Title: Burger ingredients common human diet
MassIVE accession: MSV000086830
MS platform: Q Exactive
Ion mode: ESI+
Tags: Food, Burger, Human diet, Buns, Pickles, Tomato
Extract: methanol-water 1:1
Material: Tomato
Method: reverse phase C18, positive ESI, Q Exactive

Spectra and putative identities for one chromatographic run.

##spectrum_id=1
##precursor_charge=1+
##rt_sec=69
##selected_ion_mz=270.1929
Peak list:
60.0561 (0.025),
98.0602 (0.038) C5H8NO+ loss of C7H16N4O,
136.0621 (0.027) C5H6N5+ loss of C7H18O2,
166.1231 (0.023),
183.1495 (0.176) C10H19N2O+ loss of C2H5N3O,
210.1598 (0.021),
211.1444 (0.628) C11H19N2O2+ loss of CH5N3,
253.1661 (0.105) C12H21N4O2+ loss of NH3,
270.1927 (1.000) precursor
$$$$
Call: C12H24N5O2+; most likely C12H23N5O2 as [M+H]+. No structure assigned. Class: Carboxylic acids and derivatives. Confidence 0.96.
Candidates for C12H23N5O2 [M+H]+, with the chance of each: cyclo(L-Leu-Arg), CC(C)CC1NC(=O)C(CCCNC(=N)N)NC1=O 44% | CCC(C)C1NC(=O)C(CCCNC(=N)N)NC1=O (in silico) 7% | other 49%

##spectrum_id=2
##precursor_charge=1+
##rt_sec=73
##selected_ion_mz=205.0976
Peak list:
105.9350 (0.032),
118.0652 (0.061) C8H8N+ loss of C3H5NO2,
128.9510 (0.067),
132.0809 (0.040) C9H10N+ loss of C2H3NO2,
144.0810 (0.101) C10H10N+ loss of CH3NO2,
146.0602 (0.637) C9H8NO+ loss of C2H5NO,
159.0919 (0.071) C10H11N2+ loss of CH2O2,
163.9404 (0.122),
170.0604 (0.032) C11H8NO+ loss of H2O + NH3,
188.0709 (1.000) C11H10NO2+ loss of NH3
$$$$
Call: Neutral formula C11H12N2O2 ([M+H]+); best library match Tryptophan, SMILES NC(Cc1c[nH]c2ccccc12)C(=O)O. Alternative with the same formula: O=C(O)CNCc1c[nH]c2ccccc12. (Organoheterocyclic compounds > Indoles and derivatives)

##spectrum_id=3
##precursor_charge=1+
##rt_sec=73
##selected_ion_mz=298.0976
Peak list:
136.0620 (1.000) C5H6N5+ loss of C6H10O3S,
152.0569 (0.208) C5H6N5O+ loss of C6H10O2S,
166.0725 (0.133) C6H8N5O+ loss of C5H8O2S,
234.1127 (0.045),
262.1077 (0.047),
280.1184 (0.044),
298.0969 (0.049) precursor
$$$$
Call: Ion formula probably C11H16N5O3S+. Confidence 0.75.
Candidates for C11H15N5O3S [M+H]+, with the chance of each: 5'-methylthioadenosine, CSCC1OC(n2cnc3c(N)ncnc32)C(O)C1O 11% | CSC1C(O)C(CO)OC1n1cnc2c(N)ncnc21 5% | CC1(n2cnc3c(N)ncnc32)OC(CO)C(O)C1S 3% | other 81%

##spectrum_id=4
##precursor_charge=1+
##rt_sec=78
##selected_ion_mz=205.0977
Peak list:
118.0653 (0.056) C8H8N+ loss of C3H5NO2,
128.9510 (0.052),
132.0809 (0.037) C9H10N+ loss of C2H3NO2,
144.0811 (0.100) C10H10N+ loss of CH3NO2,
146.0603 (0.630) C9H8NO+ loss of C2H5NO,
159.0920 (0.072) C10H11N2+ loss of CH2O2,
163.9405 (0.106),
170.0604 (0.031) C11H8NO+ loss of H2O + NH3,
188.0709 (1.000) C11H10NO2+ loss of NH3
$$$$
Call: [M+H]+ of Tryptophan (C11H12N2O2); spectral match. NC(Cc1c[nH]c2ccccc12)C(=O)O Alternative with the same formula: O=C(O)CNCc1c[nH]c2ccccc12. Class: Indoles and derivatives.

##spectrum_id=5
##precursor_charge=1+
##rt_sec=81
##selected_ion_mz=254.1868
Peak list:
95.0606 (0.647) C5H7N2+ loss of C8H17NO2,
112.0871 (0.654) C5H10N3+ loss of C8H14O2,
213.9227 (0.021),
218.1654 (0.106) C13H20N3+ loss of 2 H2O,
236.1762 (0.494) C13H22N3O+ loss of H2O,
254.1868 (1.000) precursor
$$$$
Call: C13H24N3O2+; most likely C13H23N3O2 as [M+H]+. No structure assigned. Class: Fatty Acyls. Confidence 0.97.
Candidates for C13H23N3O2 [M+H]+, with the chance of each: CCCCCC(O)CC(=O)NCCc1cnc[nH]1 (in silico) 14% | other 86%

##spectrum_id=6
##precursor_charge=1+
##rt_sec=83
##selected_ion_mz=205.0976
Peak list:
118.0651 (0.056) C8H8N+ loss of C3H5NO2,
128.9509 (0.042),
132.0809 (0.036) C9H10N+ loss of C2H3NO2,
144.0810 (0.105) C10H10N+ loss of CH3NO2,
146.0602 (0.636) C9H8NO+ loss of C2H5NO,
159.0920 (0.077) C10H11N2+ loss of CH2O2,
163.9404 (0.078),
170.0604 (0.034) C11H8NO+ loss of H2O + NH3,
188.0708 (1.000) C11H10NO2+ loss of NH3
$$$$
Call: [M+H]+, C11H12N2O2, NC(Cc1c[nH]c2ccccc12)C(=O)O, Tryptophan [level 2] Alternative with the same formula: O=C(O)CNCc1c[nH]c2ccccc12. Belongs to Organoheterocyclic compounds / Indoles and derivatives.

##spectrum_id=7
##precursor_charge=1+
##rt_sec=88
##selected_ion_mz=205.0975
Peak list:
118.0651 (0.062) C8H8N+ loss of C3H5NO2,
132.0809 (0.039) C9H10N+ loss of C2H3NO2,
144.0810 (0.108) C10H10N+ loss of CH3NO2,
146.0602 (0.685) C9H8NO+ loss of C2H5NO,
159.0919 (0.081) C10H11N2+ loss of CH2O2,
163.9404 (0.052),
170.0603 (0.035) C11H8NO+ loss of H2O + NH3,
188.0708 (1.000) C11H10NO2+ loss of NH3
$$$$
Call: [M+H]+, C11H12N2O2, NC(Cc1c[nH]c2ccccc12)C(=O)O, Tryptophan [level 2] The isomer O=C(O)CNCc1c[nH]c2ccccc12 fits about as well. (Organoheterocyclic compounds / Indoles and derivatives)

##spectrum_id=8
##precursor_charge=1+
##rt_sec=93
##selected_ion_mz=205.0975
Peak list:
118.0652 (0.063) C8H8N+ loss of C3H5NO2,
132.0809 (0.037) C9H10N+ loss of C2H3NO2,
144.0810 (0.106) C10H10N+ loss of CH3NO2,
146.0602 (0.658) C9H8NO+ loss of C2H5NO,
159.0919 (0.076) C10H11N2+ loss of CH2O2,
170.0603 (0.034) C11H8NO+ loss of H2O + NH3,
188.0708 (1.000) C11H10NO2+ loss of NH3
$$$$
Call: Neutral formula C11H12N2O2 ([M+H]+); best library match Tryptophan, SMILES NC(Cc1c[nH]c2ccccc12)C(=O)O. Ambiguous: O=C(O)CNCc1c[nH]c2ccccc12 fits too. Compound class: Organoheterocyclic compounds > Indoles and derivatives.

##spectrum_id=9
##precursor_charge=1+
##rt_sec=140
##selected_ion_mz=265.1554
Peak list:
72.0812 (0.047) C4H10N+ (piece *CCCCN),
89.1076 (0.055) C4H13N2+ (piece *NCCCCN),
145.0286 (0.141) C9H5O2+ loss of C5H16N2O,
177.0549 (1.000) C10H9O3+ feruloyl acylium,
183.9128 (0.047),
241.9178 (0.035),
248.1286 (0.098) C14H18NO3+ loss of NH3,
265.1553 (0.194) precursor
$$$$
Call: C14H20N2O3, seen as [M+H]+. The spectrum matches Feruloylputrescine, COc1cc(C=CC(=O)NCCCCN)ccc1O (MSI level 2). Isomers are not excluded. Belongs to Phenylpropanoids and polyketides > Cinnamic acids and derivatives.

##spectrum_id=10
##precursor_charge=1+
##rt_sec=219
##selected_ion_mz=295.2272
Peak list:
55.0548 (0.191) C4H7+,
67.0547 (0.340) C5H7+,
69.0704 (0.228) C5H9+,
71.0859 (0.374) C5H11+,
73.0288 (0.152) C3H5O2+,
81.0702 (0.273) C6H9+,
83.0494 (0.094) C5H7O+,
83.0858 (0.217) C6H11+,
85.0286 (0.168) C4H5O2+,
91.0546 (0.121) C7H7+,
93.0701 (0.244) C7H9+,
95.0857 (0.238) C7H11+,
97.0286 (0.125) C5H5O2+ loss of C13H26O,
97.1013 (0.326) C7H13+ loss of C11H18O3,
99.0807 (0.264) C6H11O+ loss of C12H20O2,
107.0858 (0.271) C8H11+ loss of C10H20O3,
109.1016 (0.204) C8H13+ loss of C10H18O3,
111.0807 (0.202) C7H11O+ loss of C11H20O2,
115.0393 (0.142) C5H7O3+ loss of C13H24,
119.0859 (0.162) C9H11+ loss of C9H20O3,
121.1015 (0.224),
125.0960 (0.125) C8H13O+ loss of C10H18O2,
133.1015 (0.188) C10H13+ loss of C8H18O3,
135.1171 (0.214) C10H15+ loss of C8H16O3,
137.0961 (0.105) C9H13O+ loss of C9H18O2,
147.1176 (0.288) C11H15+ loss of C7H16O3,
149.1330 (0.120) C11H17+ loss of C7H14O3,
151.1122 (0.223) C10H15O+ loss of C8H16O2,
161.1325 (0.177) C12H17+ loss of C6H14O3,
163.1127 (0.109) C11H15O+ loss of C7H16O2,
165.1281 (0.138) C11H17O+ loss of C7H14O2,
179.1436 (0.175) C12H19O+ loss of C6H12O2,
249.2211 (0.097) C17H29O+ loss of CH2O2,
259.2053 (0.144) C18H27O+ loss of 2 H2O,
277.2166 (1.000) C18H29O2+ loss of H2O,
295.2277 (0.417) precursor
$$$$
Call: The ion is C18H31O3+. Confidence 1.00.

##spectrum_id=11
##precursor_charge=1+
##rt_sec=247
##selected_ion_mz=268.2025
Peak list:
81.0451 (0.151) C4H5N2+ loss of C10H21NO2,
95.0605 (0.056) C5H7N2+ loss of C9H19NO2,
107.0605 (0.111) C6H7N2+ loss of C8H19NO2,
124.0871 (0.159) C6H10N3+ loss of C8H16O2,
125.0712 (0.251) C6H9N2O+ loss of C8H17NO,
142.0977 (0.189) C6H12N3O+ loss of C8H14O,
250.1918 (1.000) C14H24N3O+ loss of H2O,
268.2024 (0.572) precursor
$$$$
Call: The ion is C14H26N3O2+. Class: Fatty Acyls. Confidence 1.00.

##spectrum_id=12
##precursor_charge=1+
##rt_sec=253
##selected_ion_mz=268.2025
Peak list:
81.0450 (0.157) C4H5N2+ loss of C10H21NO2,
95.0605 (0.056) C5H7N2+ loss of C9H19NO2,
107.0605 (0.115) C6H7N2+ loss of C8H19NO2,
124.0871 (0.162) C6H10N3+ loss of C8H16O2,
125.0711 (0.242) C6H9N2O+ loss of C8H17NO,
142.0977 (0.184) C6H12N3O+ loss of C8H14O,
250.1917 (1.000) C14H24N3O+ loss of H2O,
268.2023 (0.561) precursor
$$$$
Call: The ion is C14H26N3O2+. Class: Fatty Acyls. Confidence 1.00.

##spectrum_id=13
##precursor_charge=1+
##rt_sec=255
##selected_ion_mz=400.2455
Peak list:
95.0605 (0.332) C5H7N2+,
112.0871 (0.259) C5H10N3+,
220.1808 (0.068) C13H22N3+ loss of C6H12O6,
238.1917 (1.000) C13H24N3O+ loss of C6H10O5,
400.2450 (0.251) precursor
$$$$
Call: C19H34N3O6+; most likely C19H33N3O6 as [M+H]+. No structure assigned. Confidence 0.93.
Candidates for C19H33N3O6 [M+H]+, with the chance of each: CCCCCCCC(=O)NCCc1cncn1C1OC(CO)C(O)C(O)C1O (in silico) 18% | other 82%

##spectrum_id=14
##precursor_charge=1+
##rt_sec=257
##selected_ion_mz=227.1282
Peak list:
57.0705 (0.045),
67.0546 (0.120) C5H7+ loss of C7H12O4,
71.0496 (0.155) C4H7O+ loss of C8H12O3,
79.0545 (0.047) C6H7+ loss of C6H12O4,
81.0702 (0.039),
83.0495 (0.034),
85.0650 (1.000) C5H9O+ loss of C7H10O3,
91.0543 (0.049),
93.0702 (0.094) C7H9+ loss of C5H10O4,
95.0494 (0.031),
99.0808 (0.046),
105.0700 (0.057) C8H9+ loss of C4H10O4,
107.0492 (0.042),
107.0858 (0.102),
109.0651 (0.044),
111.0444 (0.124) C6H7O2+ loss of C6H12O2,
119.0855 (0.133) C9H11+ loss of C3H8O4,
121.0652 (0.093),
121.1014 (0.183),
125.0600 (0.066) C7H9O2+ loss of C5H10O2,
131.0858 (0.481) C10H11+ loss of C2H8O4,
135.0801 (0.035),
135.1169 (0.057),
137.0960 (0.048) C9H13O+ loss of C3H6O3,
145.1014 (0.254) C11H13+ loss of CH6O4,
149.0964 (0.562) C10H13O+ loss of C2H6O3,
153.0548 (0.046),
163.1119 (0.243) C11H15O+ loss of CH2O2 + H2O,
165.0911 (0.100) C10H13O2+ loss of C2H6O2,
167.1069 (0.372) C10H15O2+ loss of C2H4O2,
173.0964 (0.070) C12H13O+ loss of 3 H2O,
191.1069 (0.723) C12H15O2+ loss of 2 H2O,
203.9376 (0.032),
208.9446 (0.054),
209.1176 (0.626) C12H17O3+ loss of H2O,
227.1280 (0.339) precursor
$$$$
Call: [M+H]+ of C12H18O4. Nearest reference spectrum 12-hydroxyjasmonic acid, O=C(O)CC1CCC(=O)C1CC=CCCO; the fit is partial, so an isomer is as likely. Compound class: Lipids and lipid-like molecules > Fatty Acyls.

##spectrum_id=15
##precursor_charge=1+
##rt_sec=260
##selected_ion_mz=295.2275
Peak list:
55.0184 (0.103) C3H3O+,
55.0548 (0.203) C4H7+,
67.0547 (0.323) C5H7+,
69.0704 (0.164) C5H9+,
71.0861 (0.256) C5H11+,
79.0546 (0.124) C6H7+,
81.0703 (0.354) C6H9+,
83.0857 (0.181) C6H11+,
91.0543 (0.134) C7H7+,
93.0702 (0.272) C7H9+,
95.0493 (0.087) C6H7O+,
95.0857 (0.292) C7H11+,
97.1014 (0.230) C7H13+ loss of C11H18O3,
99.0807 (0.190) C6H11O+ loss of C12H20O2,
105.0703 (0.091) C8H9+ loss of C10H22O3,
107.0856 (0.154) C8H11+ loss of C10H20O3,
109.1016 (0.165) C8H13+ loss of C10H18O3,
119.0859 (0.174) C9H11+ loss of C9H20O3,
121.1014 (0.217),
125.0959 (0.152) C8H13O+ loss of C10H18O2,
133.1013 (0.214) C10H13+ loss of C8H18O3,
135.1169 (0.160) C10H15+ loss of C8H16O3,
137.0964 (0.135) C9H13O+ loss of C9H18O2,
139.1123 (0.129) C9H15O+ loss of C9H16O2,
147.1169 (0.225) C11H15+ loss of C7H16O3,
149.1326 (0.204) C11H17+ loss of C7H14O3,
151.1122 (0.247) C10H15O+ loss of C8H16O2,
161.1329 (0.132) C12H17+ loss of C6H14O3,
163.1116 (0.152) C11H15O+ loss of C7H16O2,
165.1275 (0.105) C11H17O+ loss of C7H14O2,
179.1435 (0.123) C12H19O+ loss of C6H12O2,
189.1124 (0.165),
249.2217 (0.133) C17H29O+ loss of CH2O2,
259.2070 (0.113) C18H27O+ loss of 2 H2O,
277.2170 (1.000) C18H29O2+ loss of H2O,
295.2262 (0.543) precursor
$$$$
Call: The ion is C18H31O3+. Confidence 1.00.

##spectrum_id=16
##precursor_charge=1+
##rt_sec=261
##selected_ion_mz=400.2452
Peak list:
95.0605 (0.299) C5H7N2+,
112.0871 (0.242) C5H10N3+,
220.1815 (0.067) C13H22N3+ loss of C6H12O6,
238.1917 (1.000) C13H24N3O+ loss of C6H10O5,
400.2444 (0.244) precursor
$$$$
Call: C19H34N3O6+; most likely C19H33N3O6 as [M+H]+. No structure assigned. Confidence 0.93.
Candidates for C19H33N3O6 [M+H]+, with the chance of each: CCCCCCCC(=O)NCCc1cncn1C1OC(CO)C(O)C(O)C1O (in silico) 18% | other 82%

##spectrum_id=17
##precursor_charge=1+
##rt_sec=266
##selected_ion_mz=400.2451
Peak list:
95.0605 (0.363) C5H7N2+,
112.0870 (0.242) C5H10N3+,
220.1810 (0.065) C13H22N3+ loss of C6H12O6,
238.1917 (1.000) C13H24N3O+ loss of C6H10O5,
400.2445 (0.290) precursor
$$$$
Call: C19H34N3O6+; most likely C19H33N3O6 as [M+H]+. No structure assigned. Confidence 0.93.
Candidates for C19H33N3O6 [M+H]+, with the chance of each: CCCCCCCC(=O)NCCc1cncn1C1OC(CO)C(O)C(O)C1O (in silico) 18% | other 82%

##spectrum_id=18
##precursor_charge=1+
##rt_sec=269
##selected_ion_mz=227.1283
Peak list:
67.0547 (0.111) C5H7+ loss of C7H12O4,
69.0706 (0.033),
71.0495 (0.137) C4H7O+ loss of C8H12O3,
79.0545 (0.063) C6H7+ loss of C6H12O4,
85.0650 (1.000) C5H9O+ loss of C7H10O3,
91.0547 (0.039),
93.0701 (0.079) C7H9+ loss of C5H10O4,
99.0810 (0.038),
105.0699 (0.066) C8H9+ loss of C4H10O4,
107.0496 (0.032),
107.0857 (0.112),
111.0443 (0.118) C6H7O2+ loss of C6H12O2,
119.0859 (0.128) C9H11+ loss of C3H8O4,
121.0651 (0.094),
121.1014 (0.124),
125.0603 (0.049) C7H9O2+ loss of C5H10O2,
129.0704 (0.039),
131.0858 (0.471) C10H11+ loss of C2H8O4,
135.1169 (0.052),
137.0958 (0.055) C9H13O+ loss of C3H6O3,
145.1013 (0.217) C11H13+ loss of CH6O4,
147.0811 (0.047) C10H11O+ loss of C2H8O3,
149.0964 (0.518) C10H13O+ loss of C2H6O3,
153.0551 (0.031),
163.1120 (0.245) C11H15O+ loss of CH2O2 + H2O,
165.0912 (0.104) C10H13O2+ loss of C2H6O2,
167.1070 (0.395) C10H15O2+ loss of C2H4O2,
173.0965 (0.071) C12H13O+ loss of 3 H2O,
191.1070 (0.701) C12H15O2+ loss of 2 H2O,
208.9447 (0.031),
209.1176 (0.668) C12H17O3+ loss of H2O,
227.1283 (0.339) precursor
$$$$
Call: [M+H]+ of C12H18O4. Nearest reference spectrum 12-hydroxyjasmonic acid, O=C(O)CC1CCC(=O)C1CC=CCCO; the fit is partial, so an isomer is as likely. (Fatty Acyls)
